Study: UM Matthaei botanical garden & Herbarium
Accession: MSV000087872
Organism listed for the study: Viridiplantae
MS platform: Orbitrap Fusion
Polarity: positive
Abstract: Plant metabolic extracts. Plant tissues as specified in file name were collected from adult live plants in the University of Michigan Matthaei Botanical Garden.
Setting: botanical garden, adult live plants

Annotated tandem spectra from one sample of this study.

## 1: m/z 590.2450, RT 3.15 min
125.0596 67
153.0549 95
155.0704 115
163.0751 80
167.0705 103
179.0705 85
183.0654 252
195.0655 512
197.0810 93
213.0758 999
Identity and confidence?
Peaks explained: 213.0758 C10H13O5+, 195.0655 C10H11O4+, 183.0654 C9H11O4+. Likely formula C26H36O14 ([M+NH4]+, ion C26H40NO14+). Likely class: Lignan glycosides.

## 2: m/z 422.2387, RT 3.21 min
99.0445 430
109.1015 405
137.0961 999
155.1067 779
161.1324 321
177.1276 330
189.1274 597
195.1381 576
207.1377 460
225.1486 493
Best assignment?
Assigned ions: 225.1486 C13H21O3+, 207.1377 C13H19O2+, 195.1381 C12H19O2+, 189.1274 C13H17O+, 155.1067 C9H15O2+, 137.0961 C9H13O+. Composition C19H36NO9+; not identified further.

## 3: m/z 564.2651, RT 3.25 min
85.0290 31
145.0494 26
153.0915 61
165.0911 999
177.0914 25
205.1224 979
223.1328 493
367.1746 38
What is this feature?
Likely formula C25H38O13 ([M+NH4]+, ion C25H42NO13+).

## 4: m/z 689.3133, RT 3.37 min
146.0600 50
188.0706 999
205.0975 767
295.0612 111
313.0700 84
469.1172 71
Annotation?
No confident match or formula.

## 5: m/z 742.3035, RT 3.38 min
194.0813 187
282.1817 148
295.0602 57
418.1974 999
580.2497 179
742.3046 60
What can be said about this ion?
Not annotated.
